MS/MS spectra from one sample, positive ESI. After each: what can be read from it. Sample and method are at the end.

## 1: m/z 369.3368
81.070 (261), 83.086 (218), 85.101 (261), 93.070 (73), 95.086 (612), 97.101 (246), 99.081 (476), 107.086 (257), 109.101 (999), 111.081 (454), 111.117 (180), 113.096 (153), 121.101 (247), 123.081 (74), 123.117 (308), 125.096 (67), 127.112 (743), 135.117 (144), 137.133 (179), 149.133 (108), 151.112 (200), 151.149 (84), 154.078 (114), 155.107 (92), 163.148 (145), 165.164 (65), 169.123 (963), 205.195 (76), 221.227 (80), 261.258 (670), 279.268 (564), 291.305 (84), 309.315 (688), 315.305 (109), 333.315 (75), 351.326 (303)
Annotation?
Best ion formula, uncertain: C23H45O3+. Confidence 0.77. Elutes at 7.1 min.
Peak formulas, by exact mass: 351.326 C23H43O2+ (H2O lost); 333.315 C23H41O+ (2 H2O lost); 315.305 C23H39+ (3 H2O lost); 309.315 C21H41O+ (C2H4O2 lost); 291.305 C21H39+ (C2H6O3 lost); 279.268 C19H35O+ (C4H10O2 lost); 221.227 C16H29+ (C7H16O3 lost); 169.123 C10H17O2+; 165.164 C12H21+; 163.148 C12H19+; 155.107 C9H15O2+; 151.149 C11H19+; 151.112 C10H15O+; 149.133 C11H17+; 137.133 C10H17+; 135.117 C10H15+; 127.112 C8H15O+; 125.096 C8H13O+; 123.117 C9H15+; 123.081 C8H11O+; 121.101 C9H13+; 113.096 C7H13O+; 111.117 C8H15+; 111.081 C7H11O+; 109.101 C8H13+; 107.086 C8H11+; 99.081 C6H11O+; 97.101 C7H13+; 95.086 C7H11+; 93.070 C7H9+; 85.101 C6H13+; 83.086 C6H11+; 81.070 C6H9+

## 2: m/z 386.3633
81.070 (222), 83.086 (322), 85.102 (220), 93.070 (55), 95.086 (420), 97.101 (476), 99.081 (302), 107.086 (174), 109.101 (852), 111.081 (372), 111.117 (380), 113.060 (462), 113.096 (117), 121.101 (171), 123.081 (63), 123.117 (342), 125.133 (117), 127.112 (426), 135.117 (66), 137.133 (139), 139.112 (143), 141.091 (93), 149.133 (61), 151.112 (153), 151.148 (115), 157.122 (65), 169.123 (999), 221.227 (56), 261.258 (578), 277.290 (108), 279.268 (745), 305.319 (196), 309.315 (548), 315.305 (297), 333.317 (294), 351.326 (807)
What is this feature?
C23H48NO3+; most likely C23H44O3 as [M+NH4]+. No structure assigned. Confidence 0.95. Elutes at 7.0 min.
Peak formulas, by exact mass: 351.326 C23H43O2+ (H2O + NH3 lost); 333.317 C23H41O+ (2 H2O + NH3 lost); 315.305 C23H39+ (H9NO3 lost); 309.315 C21H41O+ (C2H7NO2 lost); 277.290 C20H37+ (C3H11NO3 lost); 169.123 C10H17O2+; 157.122 C9H17O2+; 151.148 C11H19+; 151.112 C10H15O+; 149.133 C11H17+; 141.091 C8H13O2+; 139.112 C9H15O+; 137.133 C10H17+; 135.117 C10H15+; 127.112 C8H15O+; 125.133 C9H17+; 123.117 C9H15+; 123.081 C8H11O+; 121.101 C9H13+; 113.096 C7H13O+; 113.060 C6H9O2+; 111.117 C8H15+; 111.081 C7H11O+; 109.101 C8H13+; 107.086 C8H11+; 99.081 C6H11O+; 97.101 C7H13+; 95.086 C7H11+; 93.070 C7H9+; 85.102 C6H13+; 83.086 C6H11+; 81.070 C6H9+

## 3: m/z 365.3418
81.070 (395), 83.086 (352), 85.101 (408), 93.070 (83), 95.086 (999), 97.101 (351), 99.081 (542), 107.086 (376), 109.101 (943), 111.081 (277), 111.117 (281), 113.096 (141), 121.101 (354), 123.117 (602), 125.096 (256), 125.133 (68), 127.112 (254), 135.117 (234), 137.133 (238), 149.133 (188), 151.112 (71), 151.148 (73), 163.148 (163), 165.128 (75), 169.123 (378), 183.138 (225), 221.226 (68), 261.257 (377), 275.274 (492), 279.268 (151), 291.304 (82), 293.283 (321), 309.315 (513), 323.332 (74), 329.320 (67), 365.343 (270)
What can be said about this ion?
Composition C24H45O2+; not identified further. Confidence 1.00. Elutes at 7.3 min.
Peak formulas, by exact mass: 365.343 C24H45O2+ (precursor); 329.320 C24H41+ (2 H2O lost); 323.332 C22H43O+ (C2H2O lost); 309.315 C21H41O+ (C3H4O lost); 291.304 C21H39+ (C3H6O2 lost); 279.268 C19H35O+ (C5H10O lost); 275.274 C20H35+ (C4H10O2 lost); 261.257 C19H33+ (C5H12O2 lost); 221.226 C16H29+ (C8H16O2 lost); 183.138 C11H19O2+ (C13H26 lost); 169.123 C10H17O2+ (C14H28 lost); 165.128 C11H17O+; 163.148 C12H19+; 151.148 C11H19+; 151.112 C10H15O+; 149.133 C11H17+; 137.133 C10H17+; 135.117 C10H15+; 127.112 C8H15O+; 125.133 C9H17+; 125.096 C8H13O+; 123.117 C9H15+; 121.101 C9H13+; 113.096 C7H13O+; 111.117 C8H15+; 111.081 C7H11O+; 109.101 C8H13+; 107.086 C8H11+; 99.081 C6H11O+; 97.101 C7H13+; 95.086 C7H11+; 93.070 C7H9+; 85.101 C6H13+; 83.086 C6H11+; 81.070 C6H9+

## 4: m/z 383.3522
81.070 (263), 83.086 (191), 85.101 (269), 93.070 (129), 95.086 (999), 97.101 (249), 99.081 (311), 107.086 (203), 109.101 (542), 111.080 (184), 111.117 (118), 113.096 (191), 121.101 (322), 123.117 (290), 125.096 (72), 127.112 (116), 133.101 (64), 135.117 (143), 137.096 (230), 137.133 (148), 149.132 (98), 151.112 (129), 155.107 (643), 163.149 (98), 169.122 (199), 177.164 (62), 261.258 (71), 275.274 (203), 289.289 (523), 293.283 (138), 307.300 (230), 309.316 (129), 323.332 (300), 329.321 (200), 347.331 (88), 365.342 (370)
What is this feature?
C24H47O3+; most likely C24H46O3 as [M+H]+. No structure assigned. Confidence 0.78. Elutes at 7.3 min.
Peak formulas, by exact mass: 365.342 C24H45O2+ (H2O lost); 347.331 C24H43O+ (2 H2O lost); 329.321 C24H41+ (3 H2O lost); 323.332 C22H43O+ (C2H4O2 lost); 309.316 C21H41O+ (C3H6O2 lost); 307.300 C21H39O+ (C3H8O2 lost); 293.283 C20H37O+ (C4H10O2 lost); 289.289 C21H37+ (C3H10O3 lost); 177.164 C13H21+; 169.122 C10H17O2+; 163.149 C12H19+; 155.107 C9H15O2+; 151.112 C10H15O+; 149.132 C11H17+; 137.133 C10H17+; 137.096 C9H13O+; 135.117 C10H15+; 133.101 C10H13+; 127.112 C8H15O+; 125.096 C8H13O+; 123.117 C9H15+; 121.101 C9H13+; 113.096 C7H13O+; 111.117 C8H15+; 111.080 C7H11O+; 109.101 C8H13+; 107.086 C8H11+; 99.081 C6H11O+; 97.101 C7H13+; 95.086 C7H11+; 93.070 C7H9+; 85.101 C6H13+; 83.086 C6H11+; 81.070 C6H9+

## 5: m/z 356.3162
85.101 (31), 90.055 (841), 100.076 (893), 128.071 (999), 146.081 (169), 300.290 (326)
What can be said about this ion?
Composition C21H42NO3+; not identified further. Confidence 0.96. Elutes at 6.8 min.
Peak formulas, by exact mass: 300.290 C18H38NO2+ (C3H4O lost); 146.081 C6H12NO3+; 128.071 C6H10NO2+; 100.076 C5H10NO+; 90.055 C3H8NO2+
Possible structures for C21H41NO3 [M+H]+ (probability): 2-[methyl(octadecanoyl)amino]acetic acid, CCCCCCCCCCCCCCCCCC(=O)N(C)CC(=O)O 12%; 3-(octadecanoylamino)propanoic acid, CCCCCCCCCCCCCCCCCC(=O)NCCC(=O)O 5%; N-Stearoyl alanine, CCCCCCCCCCCCCCCCCC(=O)NC(C)C(=O)O 4%; none of these 79%

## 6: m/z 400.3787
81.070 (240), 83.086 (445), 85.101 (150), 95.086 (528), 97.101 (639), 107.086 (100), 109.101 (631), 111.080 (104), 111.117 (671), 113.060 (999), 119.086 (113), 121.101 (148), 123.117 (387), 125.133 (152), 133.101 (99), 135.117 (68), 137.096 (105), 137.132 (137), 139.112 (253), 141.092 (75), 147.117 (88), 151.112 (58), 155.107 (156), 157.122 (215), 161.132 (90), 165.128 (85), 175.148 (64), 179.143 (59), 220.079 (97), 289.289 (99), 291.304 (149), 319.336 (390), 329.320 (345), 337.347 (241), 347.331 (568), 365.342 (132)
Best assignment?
C24H50NO3+; most likely C24H46O3 as [M+NH4]+. No structure assigned. Confidence 0.98. Elutes at 7.2 min.
Peak formulas, by exact mass: 365.342 C24H45O2+ (H2O + NH3 lost); 347.331 C24H43O+ (2 H2O + NH3 lost); 337.347 C23H45O+ (CH5NO2 lost); 329.320 C24H41+ (H9NO3 lost); 319.336 C23H43+ (CH7NO3 lost); 291.304 C21H39+ (C3H11NO3 lost); 289.289 C21H37+ (C3H13NO3 lost); 179.143 C12H19O+; 175.148 C13H19+; 165.128 C11H17O+; 161.132 C12H17+; 157.122 C9H17O2+; 155.107 C9H15O2+; 151.112 C10H15O+; 147.117 C11H15+; 141.092 C8H13O2+; 139.112 C9H15O+; 137.132 C10H17+; 137.096 C9H13O+; 135.117 C10H15+; 133.101 C10H13+; 125.133 C9H17+; 123.117 C9H15+; 121.101 C9H13+; 119.086 C9H11+; 113.060 C6H9O2+; 111.117 C8H15+; 111.080 C7H11O+; 109.101 C8H13+; 107.086 C8H11+; 97.101 C7H13+; 95.086 C7H11+; 85.101 C6H13+; 83.086 C6H11+; 81.070 C6H9+
Possible structures for C24H46O3 [M+NH4]+ (probability): CC(C)CCCC(C)CCCC(C)CCCC1CCC(C(C)C(=O)O)OC1 37%; none of these 63%

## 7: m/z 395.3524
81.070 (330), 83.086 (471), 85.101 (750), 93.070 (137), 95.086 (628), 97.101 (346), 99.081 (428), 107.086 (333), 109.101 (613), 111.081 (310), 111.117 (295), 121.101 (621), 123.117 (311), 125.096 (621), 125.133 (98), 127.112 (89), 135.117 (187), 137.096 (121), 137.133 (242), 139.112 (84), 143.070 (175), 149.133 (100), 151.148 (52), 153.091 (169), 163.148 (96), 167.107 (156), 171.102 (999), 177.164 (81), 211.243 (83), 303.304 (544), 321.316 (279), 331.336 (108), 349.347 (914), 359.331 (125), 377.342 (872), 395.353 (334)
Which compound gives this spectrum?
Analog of FA 22:1; mass difference +56.0262, +C3H4O. So [M+H]+ of C25H46O3. The formula is firmer than the structure. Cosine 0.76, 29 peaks. Elutes at 7.3 min.
Peak formulas, by exact mass: 395.353 C25H47O3+ (precursor); 377.342 C25H45O2+ (H2O lost); 359.331 C25H43O+ (2 H2O lost); 321.316 C22H41O+ (C3H6O2 lost); 303.304 C22H39+ (C3H8O3 lost); 177.164 C13H21+; 167.107 C10H15O2+; 163.148 C12H19+; 153.091 C9H13O2+; 151.148 C11H19+; 149.133 C11H17+; 139.112 C9H15O+; 137.133 C10H17+; 137.096 C9H13O+; 135.117 C10H15+; 127.112 C8H15O+; 125.133 C9H17+; 125.096 C8H13O+; 123.117 C9H15+; 121.101 C9H13+; 111.117 C8H15+; 111.081 C7H11O+; 109.101 C8H13+; 107.086 C8H11+; 99.081 C6H11O+; 97.101 C7H13+; 95.086 C7H11+; 93.070 C7H9+; 85.101 C6H13+; 83.086 C6H11+; 81.070 C6H9+

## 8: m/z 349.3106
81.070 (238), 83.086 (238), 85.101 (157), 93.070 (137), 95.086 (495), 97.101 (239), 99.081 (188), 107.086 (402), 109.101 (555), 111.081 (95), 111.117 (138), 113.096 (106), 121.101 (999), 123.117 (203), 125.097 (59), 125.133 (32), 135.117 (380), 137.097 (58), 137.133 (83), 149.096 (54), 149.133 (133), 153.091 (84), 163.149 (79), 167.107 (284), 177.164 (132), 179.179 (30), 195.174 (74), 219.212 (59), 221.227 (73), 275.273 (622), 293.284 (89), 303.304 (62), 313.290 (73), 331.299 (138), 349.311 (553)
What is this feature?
Composition C23H41O2+; not identified further. Confidence 0.99. Elutes at 6.9 min.
Peak formulas, by exact mass: 349.311 C23H41O2+ (precursor); 331.299 C23H39O+ (H2O lost); 313.290 C23H37+ (2 H2O lost); 293.284 C20H37O+ (C3H4O lost); 275.273 C20H35+ (C3H6O2 lost); 221.227 C16H29+ (C7H12O2 lost); 219.212 C16H27+ (C7H14O2 lost); 195.174 C13H23O+ (C10H18O lost); 177.164 C13H21+ (C10H20O2 lost); 167.107 C10H15O2+ (C13H26 lost); 163.149 C12H19+ (C11H22O2 lost); 153.091 C9H13O2+ (C14H28 lost); 149.133 C11H17+; 149.096 C10H13O+; 137.133 C10H17+; 137.097 C9H13O+; 135.117 C10H15+; 125.097 C8H13O+; 123.117 C9H15+; 121.101 C9H13+; 113.096 C7H13O+; 111.117 C8H15+; 111.081 C7H11O+; 109.101 C8H13+; 107.086 C8H11+; 99.081 C6H11O+; 97.101 C7H13+; 95.086 C7H11+; 93.070 C7H9+; 85.101 C6H13+; 83.086 C6H11+; 81.070 C6H9+

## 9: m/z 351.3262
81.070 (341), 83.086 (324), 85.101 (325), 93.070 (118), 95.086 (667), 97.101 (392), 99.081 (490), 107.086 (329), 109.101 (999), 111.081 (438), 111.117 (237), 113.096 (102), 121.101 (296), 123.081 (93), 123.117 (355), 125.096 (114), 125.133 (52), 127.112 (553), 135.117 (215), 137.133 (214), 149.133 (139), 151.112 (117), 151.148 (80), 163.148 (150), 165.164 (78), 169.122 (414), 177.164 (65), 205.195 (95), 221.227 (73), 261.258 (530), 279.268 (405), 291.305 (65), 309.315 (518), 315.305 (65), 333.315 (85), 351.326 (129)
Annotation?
Composition C23H43O2+; not identified further. Confidence 0.98. Elutes at 7.0 min.
Peak formulas, by exact mass: 351.326 C23H43O2+ (precursor); 333.315 C23H41O+ (H2O lost); 315.305 C23H39+ (2 H2O lost); 309.315 C21H41O+ (C2H2O lost); 291.305 C21H39+ (C2H4O2 lost); 279.268 C19H35O+ (C4H8O lost); 261.258 C19H33+ (C4H10O2 lost); 221.227 C16H29+ (C7H14O2 lost); 205.195 C15H25+ (C8H18O2 lost); 177.164 C13H21+ (C10H22O2 lost); 169.122 C10H17O2+ (C13H26 lost); 165.164 C12H21+ (C11H22O2 lost); 163.148 C12H19+ (C11H24O2 lost); 151.148 C11H19+; 151.112 C10H15O+; 149.133 C11H17+; 137.133 C10H17+; 135.117 C10H15+; 127.112 C8H15O+; 125.133 C9H17+; 125.096 C8H13O+; 123.117 C9H15+; 123.081 C8H11O+; 121.101 C9H13+; 113.096 C7H13O+; 111.117 C8H15+; 111.081 C7H11O+; 109.101 C8H13+; 107.086 C8H11+; 99.081 C6H11O+; 97.101 C7H13+; 95.086 C7H11+; 93.070 C7H9+; 85.101 C6H13+; 83.086 C6H11+; 81.070 C6H9+

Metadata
Organism: Homo sapiens
Acquired on: Q Exactive
Study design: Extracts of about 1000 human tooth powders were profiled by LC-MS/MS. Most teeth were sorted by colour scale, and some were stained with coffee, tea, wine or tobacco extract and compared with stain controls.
Material: tooth powder
Clinical group: no disease reported
Method: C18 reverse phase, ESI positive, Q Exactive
Extract: methanol-water (1:1)
Project: phase2 1000 teeth
Repository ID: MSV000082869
